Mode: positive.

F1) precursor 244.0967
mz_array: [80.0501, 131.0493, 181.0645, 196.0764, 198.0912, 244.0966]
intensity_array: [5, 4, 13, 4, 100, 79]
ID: Level 3: related to the [M+H]+ ion of 3-phenyl-2-pyrrolylpropanoic acid, O=C(O)C(Cc1ccccc1)n1cccc1, with +CO (+27.9949 Da). That gives C14H13NO3 ([M+H]+). The link is tentative. RT = 129 s.
Peak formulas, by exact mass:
- 244.0966 C14H14NO3+ precursor
- 198.0912 C13H12NO+ loss of CH2O2
- 196.0764 C13H10NO+ loss of CH4O2
- 181.0645 C13H9O+ loss of CH5NO2
- 131.0493 C9H7O+
- 80.0501 C5H6N+

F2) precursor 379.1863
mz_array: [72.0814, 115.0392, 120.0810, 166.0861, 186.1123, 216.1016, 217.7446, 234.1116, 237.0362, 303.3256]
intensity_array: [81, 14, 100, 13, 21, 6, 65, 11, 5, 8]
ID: C19H27N2O6+; most likely C19H26N2O6 as [M+H]+. No structure assigned. (p = 0.97). RT = 192 s.
Peak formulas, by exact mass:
- 216.1016 C13H14NO2+
- 186.1123 C9H16NO3+
- 166.0861 C9H12NO2+
- 120.0810 C8H10N+
- 115.0392 C5H7O3+
- 72.0814 C4H10N+
Ranked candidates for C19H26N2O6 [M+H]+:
- CC(C)C(NC(=O)C(Cc1ccccc1)NC(=O)CCCC(=O)O)C(=O)O (in silico) (0.12)
- something else (0.88)

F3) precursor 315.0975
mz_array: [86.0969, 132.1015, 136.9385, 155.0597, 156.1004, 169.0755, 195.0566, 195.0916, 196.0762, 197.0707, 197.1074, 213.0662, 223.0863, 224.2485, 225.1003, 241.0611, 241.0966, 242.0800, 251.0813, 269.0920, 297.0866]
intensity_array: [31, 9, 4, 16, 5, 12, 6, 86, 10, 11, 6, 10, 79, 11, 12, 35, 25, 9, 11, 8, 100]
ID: C16H15N2O5+; most likely C16H14N2O5 as [M+H]+. No structure assigned. (p = 0.98). RT = 210 s.
Peak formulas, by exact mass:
- 297.0866 C16H13N2O4+ loss of H2O
- 269.0920 C15H13N2O3+ loss of CH2O2
- 251.0813 C15H11N2O2+ loss of CH2O2 + H2O
- 241.0966 C14H13N2O2+ loss of C2H2O3
- 241.0611 C13H9N2O3+ loss of C3H6O2
- 223.0863 C14H11N2O+ loss of C2H4O4
- 213.0662 C12H9N2O2+
- 197.1074 C13H13N2+
- 197.0707 C12H9N2O+
- 196.0762 C13H10NO+
- 195.0916 C13H11N2+
- 195.0566 C12H7N2O+
- 169.0755 C11H9N2+
- 155.0597 C10H7N2+

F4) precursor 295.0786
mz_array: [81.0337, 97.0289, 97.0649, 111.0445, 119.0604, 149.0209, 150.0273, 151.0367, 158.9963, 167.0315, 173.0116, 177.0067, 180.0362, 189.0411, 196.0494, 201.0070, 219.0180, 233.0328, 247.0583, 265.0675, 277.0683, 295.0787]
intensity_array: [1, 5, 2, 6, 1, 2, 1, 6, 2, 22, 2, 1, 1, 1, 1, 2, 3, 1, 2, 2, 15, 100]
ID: C12H16NaO7+; most likely C12H16O7 as [M+Na]+. No structure assigned. (p = 0.93). RT = 18 s.
Peak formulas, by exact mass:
- 295.0787 C12H16NaO7+ precursor
- 277.0683 C12H14NaO6+ loss of H2O
- 247.0583 C11H12NaO5+ loss of CH4O2
- 167.0315 C6H8NaO4+
- 151.0367 C6H8NaO3+
- 149.0209 C6H6NaO3+
- 111.0445 C6H7O2+
- 97.0649 C6H9O+
- 97.0289 C5H5O2+
- 81.0337 C5H5O+

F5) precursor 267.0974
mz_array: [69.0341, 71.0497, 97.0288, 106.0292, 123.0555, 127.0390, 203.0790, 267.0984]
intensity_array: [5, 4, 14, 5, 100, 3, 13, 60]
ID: Level 3: related to the [M]+ ion of Nicotinamide riboside, NC(=O)c1ccc[n+](C2OC(CO)C(O)C2O)c1, with +C (+12.0000 Da). Ion formula C12H15N2O5+. The scaffold is a hypothesis. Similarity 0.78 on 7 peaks. RT = 17 s.
Peak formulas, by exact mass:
- 267.0984 C12H15N2O5+ precursor
- 123.0555 C6H7N2O+
- 106.0292 C6H4NO+
- 97.0288 C5H5O2+
- 69.0341 C4H5O+

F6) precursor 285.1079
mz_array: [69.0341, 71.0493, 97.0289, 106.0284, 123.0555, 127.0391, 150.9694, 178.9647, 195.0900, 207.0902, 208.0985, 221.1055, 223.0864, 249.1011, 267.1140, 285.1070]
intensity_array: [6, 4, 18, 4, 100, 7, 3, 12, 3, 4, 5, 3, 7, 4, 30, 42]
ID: Ion formula C12H17N2O6+; adduct and structure open. Another ion of the same compound would help confirm this. (p = 0.95). RT = 16 s.
Peak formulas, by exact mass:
- 285.1070 C12H17N2O6+ precursor
- 127.0391 C6H7O3+
- 123.0555 C6H7N2O+
- 97.0289 C5H5O2+
- 71.0493 C4H7O+
- 69.0341 C4H5O+

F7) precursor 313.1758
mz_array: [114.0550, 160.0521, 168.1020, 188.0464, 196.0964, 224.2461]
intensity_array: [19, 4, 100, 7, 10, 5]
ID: C15H25N2O5+; most likely C15H24N2O5 as [M+H]+. No structure assigned. Likely class: Carboxylic acids and derivatives. (p = 0.77). RT = 211 s.
Peak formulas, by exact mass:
- 196.0964 C10H14NO3+
- 168.1020 C9H14NO2+
- 114.0550 C5H8NO2+

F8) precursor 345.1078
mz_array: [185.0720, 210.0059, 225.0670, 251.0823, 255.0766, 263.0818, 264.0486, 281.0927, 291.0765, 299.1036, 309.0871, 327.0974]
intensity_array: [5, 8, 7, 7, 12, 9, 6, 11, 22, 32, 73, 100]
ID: C17H17N2O6+; most likely C17H16N2O6 as [M+H]+. No structure assigned. (p = 0.80). RT = 187 s.
Peak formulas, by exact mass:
- 327.0974 C17H15N2O5+ loss of H2O
- 309.0871 C17H13N2O4+ loss of 2 H2O
- 299.1036 C16H15N2O4+ loss of CH2O2
- 291.0765 C17H11N2O3+ loss of 3 H2O
- 281.0927 C16H13N2O3+ loss of CH2O2 + H2O
- 263.0818 C16H11N2O2+ loss of CH6O4
- 255.0766 C14H11N2O3+ loss of C3H6O3
- 251.0823 C15H11N2O2+ loss of C2H6O4
- 225.0670 C13H9N2O2+
- 185.0720 C11H9N2O+
Ranked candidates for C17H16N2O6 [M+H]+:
- O=C(O)c1cc2c([nH]c3ccccc32)c(C(=O)CC(O)C(O)CO)n1 (in silico) (0.11)
- O=Cc1cc2c([nH]c3ccccc32)c(C(=O)C(O)C(O)C(O)CO)n1 (in silico) (0.03)
- something else (0.86)

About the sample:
Organisms in the study include: Botrytis cinerea, Bacillus subtilis
Acquired on: Q Exactive HF
Sample: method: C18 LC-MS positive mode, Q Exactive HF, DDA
Project: Botrytis-Bacillus - Interaction
MassIVE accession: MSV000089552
